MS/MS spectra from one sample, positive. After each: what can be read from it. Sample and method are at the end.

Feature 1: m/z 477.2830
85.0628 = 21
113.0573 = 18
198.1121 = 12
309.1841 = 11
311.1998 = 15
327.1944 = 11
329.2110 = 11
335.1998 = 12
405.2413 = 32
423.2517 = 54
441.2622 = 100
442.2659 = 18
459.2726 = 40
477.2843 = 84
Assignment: Ion formula C27H41O7+; adduct and structure open. Eluted at 4.1 min.
Annotated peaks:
- 477.2843: C27H41O7+ precursor
- 459.2726: C27H39O6+
- 441.2622: C27H37O5+
- 423.2517: C27H35O4+
- 405.2413: C27H33O3+
- 329.2110: C21H29O3+
- 327.1944: C21H27O3+
- 311.1998: C21H27O2+

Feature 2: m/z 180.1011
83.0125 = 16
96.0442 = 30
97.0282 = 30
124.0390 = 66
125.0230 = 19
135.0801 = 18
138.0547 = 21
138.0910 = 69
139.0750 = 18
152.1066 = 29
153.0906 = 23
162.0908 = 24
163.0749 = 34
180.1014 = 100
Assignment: Ion formula probably C10H14NO2+. Eluted at 4.1 min.
Annotated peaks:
- 180.1014: C10H14NO2+ precursor
- 163.0749: C10H11O2+
- 162.0908: C10H12NO+
- 153.0906: C9H13O2+
- 152.1066: C9H14NO+
- 139.0750: C8H11O2+
- 138.0910: C8H12NO+
- 138.0547: C7H8NO2+
- 135.0801: C9H11O+
- 124.0390: C6H6NO2+
- 97.0282: C5H5O2+
- 96.0442: C5H6NO+
- 83.0125: C4H3O2+

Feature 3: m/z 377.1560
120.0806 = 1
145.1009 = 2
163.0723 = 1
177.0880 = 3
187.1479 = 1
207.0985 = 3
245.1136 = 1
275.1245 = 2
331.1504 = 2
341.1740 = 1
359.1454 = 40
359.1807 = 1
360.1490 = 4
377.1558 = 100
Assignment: C18H26NaO7+; most likely C18H26O7 as [M+Na]+. No structure assigned. Eluted at 4.1 min.
Annotated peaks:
- 377.1558: C18H26NaO7+ precursor
- 359.1454: C18H24NaO6+
- 331.1504: C17H24NaO5+
- 275.1245: C14H20NaO4+
- 207.0985: C10H16NaO3+
- 177.0880: C9H14NaO2+
- 145.1009: C11H13+

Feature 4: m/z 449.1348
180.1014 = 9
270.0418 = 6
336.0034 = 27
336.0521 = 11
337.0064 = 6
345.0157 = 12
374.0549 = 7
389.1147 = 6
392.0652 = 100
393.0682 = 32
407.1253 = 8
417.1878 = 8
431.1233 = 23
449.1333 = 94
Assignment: Unassigned. Eluted at 4.1 min.

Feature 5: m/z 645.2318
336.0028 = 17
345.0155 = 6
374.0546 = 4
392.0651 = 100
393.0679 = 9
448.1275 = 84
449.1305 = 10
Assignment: No annotation. Eluted at 4.1 min.

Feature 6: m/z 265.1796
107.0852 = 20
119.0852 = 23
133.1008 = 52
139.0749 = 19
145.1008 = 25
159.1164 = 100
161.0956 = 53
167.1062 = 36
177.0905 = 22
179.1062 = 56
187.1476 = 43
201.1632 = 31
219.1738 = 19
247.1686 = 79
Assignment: Ion formula C16H25O3+; adduct and structure open. Eluted at 4.1 min.
Annotated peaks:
- 247.1686: C16H23O2+
- 219.1738: C15H23O+
- 201.1632: C15H21+
- 187.1476: C14H19+
- 179.1062: C11H15O2+
- 177.0905: C11H13O2+
- 167.1062: C10H15O2+
- 161.0956: C11H13O+
- 159.1164: C12H15+
- 145.1008: C11H13+
- 139.0749: C8H11O2+
- 133.1008: C10H13+
- 119.0852: C9H11+
- 107.0852: C8H11+

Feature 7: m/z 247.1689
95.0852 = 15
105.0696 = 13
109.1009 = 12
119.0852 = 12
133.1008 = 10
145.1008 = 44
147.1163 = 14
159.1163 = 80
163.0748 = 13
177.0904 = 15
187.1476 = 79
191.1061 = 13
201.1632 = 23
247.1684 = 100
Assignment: Ion formula C16H23O2+; adduct and structure open. Eluted at 4.1 min.
Annotated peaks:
- 247.1684: C16H23O2+ precursor
- 201.1632: C15H21+
- 191.1061: C12H15O2+
- 187.1476: C14H19+
- 177.0904: C11H13O2+
- 163.0748: C10H11O2+
- 159.1163: C12H15+
- 147.1163: C11H15+
- 145.1008: C11H13+
- 133.1008: C10H13+
- 119.0852: C9H11+
- 109.1009: C8H13+
- 105.0696: C8H9+
- 95.0852: C7H11+

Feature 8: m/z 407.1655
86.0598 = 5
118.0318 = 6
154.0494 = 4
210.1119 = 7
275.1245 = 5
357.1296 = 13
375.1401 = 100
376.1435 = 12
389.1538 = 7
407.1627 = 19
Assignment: C19H28NaO8+; most likely C19H28O8 as [M+Na]+. No structure assigned. Eluted at 4.1 min.
Annotated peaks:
- 407.1627: C19H28NaO8+ precursor
- 375.1401: C18H24NaO7+
- 275.1245: C14H20NaO4+

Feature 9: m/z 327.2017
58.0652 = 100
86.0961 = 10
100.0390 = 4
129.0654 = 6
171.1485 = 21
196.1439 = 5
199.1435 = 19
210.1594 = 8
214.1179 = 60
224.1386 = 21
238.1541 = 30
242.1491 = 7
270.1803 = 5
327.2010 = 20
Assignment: C15H27N4O4+; most likely C15H26N4O4 as [M+H]+. No structure assigned. Likely class: Carboxylic acids and derivatives. Eluted at 4.2 min.
Annotated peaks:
- 327.2010: C15H27N4O4+ precursor
- 270.1803: C13H24N3O3+
- 242.1491: C11H20N3O3+
- 238.1541: C12H20N3O2+
- 224.1386: C11H18N3O2+
- 214.1179: C9H16N3O3+
- 210.1594: C11H20N3O+
- 199.1435: C10H19N2O2+
- 196.1439: C10H18N3O+
- 171.1485: C9H19N2O+
- 129.0654: C5H9N2O2+
- 86.0961: C5H12N+
- 58.0652: C3H8N+

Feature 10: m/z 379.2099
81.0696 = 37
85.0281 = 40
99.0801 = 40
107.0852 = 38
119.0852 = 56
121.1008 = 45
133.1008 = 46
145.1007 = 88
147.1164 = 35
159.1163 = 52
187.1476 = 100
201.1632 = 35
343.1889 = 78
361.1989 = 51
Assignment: C21H31O6+; most likely C21H30O6 as [M+H]+. No structure assigned. Eluted at 4.2 min.
Annotated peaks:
- 361.1989: C21H29O5+
- 343.1889: C21H27O4+
- 201.1632: C15H21+
- 187.1476: C14H19+
- 159.1163: C12H15+
- 147.1164: C11H15+
- 145.1007: C11H13+
- 133.1008: C10H13+
- 121.1008: C9H13+
- 119.0852: C9H11+
- 107.0852: C8H11+
- 99.0801: C6H11O+
- 85.0281: C4H5O2+
- 81.0696: C6H9+

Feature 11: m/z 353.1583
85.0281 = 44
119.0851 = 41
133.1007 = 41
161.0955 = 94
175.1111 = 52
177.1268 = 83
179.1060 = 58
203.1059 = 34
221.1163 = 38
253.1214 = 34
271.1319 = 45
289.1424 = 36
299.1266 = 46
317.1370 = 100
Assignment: Ion formula C18H25O7+; adduct and structure open. Eluted at 4.2 min.
Annotated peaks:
- 317.1370: C18H21O5+
- 299.1266: C18H19O4+
- 289.1424: C17H21O4+
- 271.1319: C17H19O3+
- 253.1214: C17H17O2+
- 221.1163: C13H17O3+
- 203.1059: C13H15O2+
- 179.1060: C11H15O2+
- 177.1268: C12H17O+
- 175.1111: C12H15O+
- 161.0955: C11H13O+
- 133.1007: C10H13+
- 119.0851: C9H11+
- 85.0281: C4H5O2+

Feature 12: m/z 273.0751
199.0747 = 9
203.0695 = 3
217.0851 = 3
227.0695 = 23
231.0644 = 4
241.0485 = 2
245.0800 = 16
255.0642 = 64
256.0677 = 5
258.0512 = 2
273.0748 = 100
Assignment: Ion formula C15H13O5+; adduct and structure open. Eluted at 4.2 min.
Annotated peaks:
- 273.0748: C15H13O5+ precursor
- 255.0642: C15H11O4+
- 245.0800: C14H13O4+
- 231.0644: C13H11O4+
- 227.0695: C14H11O3+
- 217.0851: C13H13O3+
- 203.0695: C12H11O3+
- 199.0747: C13H11O2+

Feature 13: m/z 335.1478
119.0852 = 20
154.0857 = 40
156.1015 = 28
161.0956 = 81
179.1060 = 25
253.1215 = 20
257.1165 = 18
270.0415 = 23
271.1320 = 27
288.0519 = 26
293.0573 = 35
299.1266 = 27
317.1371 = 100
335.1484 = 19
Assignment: Ion formula C18H23O6+; adduct and structure open. Eluted at 4.2 min.
Annotated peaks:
- 335.1484: C18H23O6+ precursor
- 317.1371: C18H21O5+
- 299.1266: C18H19O4+
- 271.1320: C17H19O3+
- 257.1165: C16H17O3+
- 253.1215: C17H17O2+
- 179.1060: C11H15O2+
- 161.0956: C11H13O+
- 119.0852: C9H11+

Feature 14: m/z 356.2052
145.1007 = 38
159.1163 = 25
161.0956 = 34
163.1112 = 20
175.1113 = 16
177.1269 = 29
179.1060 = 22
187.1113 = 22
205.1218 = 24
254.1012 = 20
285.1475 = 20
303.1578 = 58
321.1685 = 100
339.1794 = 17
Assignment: Ion formula C18H30NO6+; adduct and structure open. Eluted at 4.2 min.
Annotated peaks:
- 339.1794: C18H27O6+
- 321.1685: C18H25O5+
- 303.1578: C18H23O4+
- 285.1475: C18H21O3+
- 254.1012: C12H16NO5+
- 205.1218: C13H17O2+
- 187.1113: C13H15O+
- 179.1060: C11H15O2+
- 177.1269: C12H17O+
- 175.1113: C12H15O+
- 163.1112: C11H15O+
- 161.0956: C11H13O+
- 159.1163: C12H15+
- 145.1007: C11H13+

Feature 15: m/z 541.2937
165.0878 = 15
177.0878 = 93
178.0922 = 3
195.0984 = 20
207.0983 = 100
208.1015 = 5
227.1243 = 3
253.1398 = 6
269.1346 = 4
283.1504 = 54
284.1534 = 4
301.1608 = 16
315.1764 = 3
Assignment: Unknown. Eluted at 4.2 min.

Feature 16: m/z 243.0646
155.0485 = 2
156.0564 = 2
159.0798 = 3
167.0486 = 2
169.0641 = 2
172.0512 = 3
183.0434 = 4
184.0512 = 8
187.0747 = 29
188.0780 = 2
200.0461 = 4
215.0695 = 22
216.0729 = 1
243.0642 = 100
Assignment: Ion formula C14H11O4+; adduct and structure open. Eluted at 4.2 min.
Annotated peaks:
- 243.0642: C14H11O4+ precursor
- 215.0695: C13H11O3+
- 200.0461: C12H8O3+•
- 187.0747: C12H11O2+
- 184.0512: C12H8O2+•
- 183.0434: C12H7O2+
- 169.0641: C12H9O+
- 167.0486: C12H7O+
- 159.0798: C11H11O+
- 155.0485: C11H7O+

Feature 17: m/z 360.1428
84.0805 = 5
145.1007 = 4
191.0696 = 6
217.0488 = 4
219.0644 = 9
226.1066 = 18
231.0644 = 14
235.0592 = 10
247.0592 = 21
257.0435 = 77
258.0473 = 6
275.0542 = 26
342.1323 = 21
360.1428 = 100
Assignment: C19H22NO6+; most likely C19H21NO6 as [M+H]+. No structure assigned. Eluted at 4.3 min.
Annotated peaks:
- 360.1428: C19H22NO6+ precursor
- 342.1323: C19H20NO5+
- 275.0542: C14H11O6+
- 257.0435: C14H9O5+
- 247.0592: C13H11O5+
- 235.0592: C12H11O5+
- 231.0644: C13H11O4+
- 226.1066: C11H16NO4+
- 219.0644: C12H11O4+
- 217.0488: C12H9O4+
- 191.0696: C11H11O3+
- 145.1007: C11H13+
- 84.0805: C5H10N+

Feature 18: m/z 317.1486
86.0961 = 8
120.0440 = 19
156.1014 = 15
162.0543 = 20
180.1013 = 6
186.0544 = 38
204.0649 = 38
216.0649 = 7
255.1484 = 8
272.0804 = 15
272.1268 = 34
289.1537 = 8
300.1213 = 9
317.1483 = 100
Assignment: C17H21N2O4+; most likely C17H20N2O4 as [M+H]+. No structure assigned. Eluted at 4.3 min.
Annotated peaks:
- 317.1483: C17H21N2O4+ precursor
- 300.1213: C17H18NO4+
- 289.1537: C16H21N2O3+
- 272.1268: C16H18NO3+
- 255.1484: C16H19N2O+
- 216.0649: C12H10NO3+
- 204.0649: C11H10NO3+
- 186.0544: C11H8NO2+
- 180.1013: C10H14NO2+
- 162.0543: C9H8NO2+
- 156.1014: C8H14NO2+
- 120.0440: C7H6NO+
- 86.0961: C5H12N+

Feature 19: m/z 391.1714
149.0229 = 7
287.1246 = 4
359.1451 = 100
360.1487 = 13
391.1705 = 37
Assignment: C19H28NaO7+; most likely C19H28O7 as [M+Na]+. No structure assigned. Eluted at 4.3 min.
Annotated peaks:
- 391.1705: C19H28NaO7+ precursor
- 359.1451: C18H24NaO6+
- 149.0229: C8H5O3+

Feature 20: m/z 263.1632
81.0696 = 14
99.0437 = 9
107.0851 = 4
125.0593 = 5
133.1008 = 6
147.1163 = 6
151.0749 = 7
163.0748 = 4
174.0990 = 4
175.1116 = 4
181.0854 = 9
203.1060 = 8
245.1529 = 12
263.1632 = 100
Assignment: C16H23O3+; most likely C16H22O3 as [M+H]+. No structure assigned. Eluted at 4.3 min.
Annotated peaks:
- 263.1632: C16H23O3+ precursor
- 245.1529: C16H21O2+
- 203.1060: C13H15O2+
- 181.0854: C10H13O3+
- 175.1116: C12H15O+
- 163.0748: C10H11O2+
- 151.0749: C9H11O2+
- 147.1163: C11H15+
- 133.1008: C10H13+
- 125.0593: C7H9O2+
- 107.0851: C8H11+
- 99.0437: C5H7O2+
- 81.0696: C6H9+

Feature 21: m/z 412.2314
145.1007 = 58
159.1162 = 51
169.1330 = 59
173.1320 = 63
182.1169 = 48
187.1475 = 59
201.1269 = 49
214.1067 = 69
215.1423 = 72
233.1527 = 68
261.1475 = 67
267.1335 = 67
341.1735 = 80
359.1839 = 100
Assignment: Ion formula C21H34NO7+; adduct and structure open. Eluted at 4.3 min.
Annotated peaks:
- 359.1839: C21H27O5+
- 341.1735: C21H25O4+
- 261.1475: C16H21O3+
- 233.1527: C15H21O2+
- 215.1423: C15H19O+
- 214.1067: C10H16NO4+
- 201.1269: C14H17O+
- 187.1475: C14H19+
- 182.1169: C10H16NO2+
- 173.1320: C13H17+
- 159.1162: C12H15+
- 145.1007: C11H13+

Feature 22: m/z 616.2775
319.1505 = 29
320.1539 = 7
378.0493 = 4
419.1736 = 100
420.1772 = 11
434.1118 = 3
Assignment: Not annotated. Eluted at 4.3 min.

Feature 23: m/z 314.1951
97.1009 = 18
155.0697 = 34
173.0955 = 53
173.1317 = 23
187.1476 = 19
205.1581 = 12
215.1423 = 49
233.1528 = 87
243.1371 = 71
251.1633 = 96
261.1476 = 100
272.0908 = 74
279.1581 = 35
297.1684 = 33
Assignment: C16H28NO5+; most likely C16H24O5 as [M+NH4]+. No structure assigned. Eluted at 4.3 min.
Annotated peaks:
- 297.1684: C16H25O5+
- 279.1581: C16H23O4+
- 261.1476: C16H21O3+
- 251.1633: C15H23O3+
- 243.1371: C16H19O2+
- 233.1528: C15H21O2+
- 215.1423: C15H19O+
- 205.1581: C14H21O+
- 187.1476: C14H19+
- 173.1317: C13H17+
- 155.0697: C8H11O3+
- 97.1009: C7H13+

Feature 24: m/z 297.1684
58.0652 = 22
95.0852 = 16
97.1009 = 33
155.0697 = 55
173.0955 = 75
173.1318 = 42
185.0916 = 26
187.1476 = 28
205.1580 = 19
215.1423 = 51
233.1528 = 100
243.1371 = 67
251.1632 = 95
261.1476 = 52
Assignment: Ion formula C16H25O5+; adduct and structure open. Eluted at 4.3 min.
Annotated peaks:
- 261.1476: C16H21O3+
- 251.1632: C15H23O3+
- 243.1371: C16H19O2+
- 233.1528: C15H21O2+
- 215.1423: C15H19O+
- 205.1580: C14H21O+
- 187.1476: C14H19+
- 173.1318: C13H17+
- 155.0697: C8H11O3+
- 97.1009: C7H13+
- 95.0852: C7H11+

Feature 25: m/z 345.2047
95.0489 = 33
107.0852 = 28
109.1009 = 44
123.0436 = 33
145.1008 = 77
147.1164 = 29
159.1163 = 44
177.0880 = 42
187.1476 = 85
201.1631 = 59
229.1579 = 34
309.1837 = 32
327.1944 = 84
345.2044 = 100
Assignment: Ion formula C21H29O4+; adduct and structure open. Eluted at 4.3 min.
Annotated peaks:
- 345.2044: C21H29O4+ precursor
- 327.1944: C21H27O3+
- 309.1837: C21H25O2+
- 229.1579: C16H21O+
- 201.1631: C15H21+
- 187.1476: C14H19+
- 159.1163: C12H15+
- 147.1164: C11H15+
- 145.1008: C11H13+
- 123.0436: C7H7O2+
- 109.1009: C8H13+
- 107.0852: C8H11+
- 95.0489: C6H7O+

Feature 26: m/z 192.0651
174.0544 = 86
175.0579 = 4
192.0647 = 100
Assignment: Ion formula C10H10NO3+; adduct and structure open. Eluted at 4.3 min.
Annotated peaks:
- 192.0647: C10H10NO3+ precursor
- 174.0544: C10H8NO2+

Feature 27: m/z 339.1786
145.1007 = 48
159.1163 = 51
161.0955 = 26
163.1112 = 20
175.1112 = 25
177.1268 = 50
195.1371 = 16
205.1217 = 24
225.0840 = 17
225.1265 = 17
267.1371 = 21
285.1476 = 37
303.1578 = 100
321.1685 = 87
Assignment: Ion formula probably C18H27O6+. Eluted at 4.3 min.
Annotated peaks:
- 321.1685: C18H25O5+
- 303.1578: C18H23O4+
- 285.1476: C18H21O3+
- 267.1371: C18H19O2+
- 225.1265: C16H17O+
- 205.1217: C13H17O2+
- 195.1371: C12H19O2+
- 177.1268: C12H17O+
- 175.1112: C12H15O+
- 163.1112: C11H15O+
- 161.0955: C11H13O+
- 159.1163: C12H15+
- 145.1007: C11H13+

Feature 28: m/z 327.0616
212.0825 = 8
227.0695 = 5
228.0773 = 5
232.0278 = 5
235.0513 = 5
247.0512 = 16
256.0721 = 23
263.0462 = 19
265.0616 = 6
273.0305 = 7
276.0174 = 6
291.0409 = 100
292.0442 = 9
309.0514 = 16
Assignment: C15H16ClO6+; most likely C15H15ClO6 as [M+H]+. No structure assigned. Eluted at 4.3 min.
Annotated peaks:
- 309.0514: C15H14ClO5+
- 291.0409: C15H12ClO4+
- 273.0305: C15H10ClO3+
- 265.0616: C14H14ClO3+
- 263.0462: C14H12ClO3+
- 256.0721: C15H12O4+•
- 247.0512: C14H12ClO2+
- 235.0513: C13H12ClO2+
- 227.0695: C14H11O3+

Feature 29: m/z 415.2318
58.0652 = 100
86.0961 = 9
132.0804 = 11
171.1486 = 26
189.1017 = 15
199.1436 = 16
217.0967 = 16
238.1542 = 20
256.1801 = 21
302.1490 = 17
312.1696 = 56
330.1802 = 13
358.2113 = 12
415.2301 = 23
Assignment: Tentoxin, C22H30N4O4, [M+H]+, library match (level 2). SMILES CC(C)CC1NC(=O)C(C)N(C)C(=O)CNC(=O)C(=Cc2ccccc2)N(C)C1=O Regioisomers cannot be ruled out by MS2. Belongs to Organic acids and derivatives / Carboxylic acids and derivatives. Eluted at 4.3 min.
Annotated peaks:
- 415.2301: C22H31N4O4+ precursor
- 358.2113: C20H28N3O3+
- 330.1802: C18H24N3O3+
- 312.1696: C18H22N3O2+
- 302.1490: C16H20N3O3+
- 256.1801: C16H22N3+
- 238.1542: C12H20N3O2+
- 217.0967: C12H13N2O2+
- 199.1436: C10H19N2O2+
- 189.1017: C11H13N2O+
- 171.1486: C9H19N2O+
- 132.0804: C9H10N+
- 86.0961: C5H12N+
- 58.0652: C3H8N+

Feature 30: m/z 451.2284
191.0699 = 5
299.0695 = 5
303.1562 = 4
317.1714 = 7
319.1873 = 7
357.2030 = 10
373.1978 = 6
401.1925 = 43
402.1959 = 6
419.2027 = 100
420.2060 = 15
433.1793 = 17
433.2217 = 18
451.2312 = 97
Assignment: C22H36NaO8+; most likely C22H36O8 as [M+Na]+. No structure assigned. Eluted at 4.4 min.
Annotated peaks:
- 451.2312: C22H36NaO8+ precursor
- 419.2027: C21H32NaO7+
- 373.1978: C20H30NaO5+
- 357.2030: C20H30NaO4+
- 319.1873: C17H28NaO4+
- 317.1714: C17H26NaO4+
- 303.1562: C16H24NaO4+
- 191.0699: C11H11O3+

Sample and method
Species: Alternaria
Acquired on: Q Exactive
Method: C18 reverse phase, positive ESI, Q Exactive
Material: fungal culture extract
Time: 3 weeks
Extract: ethyl acetate
Data set: Chemical and Genetic Fungal Diversity
Accession: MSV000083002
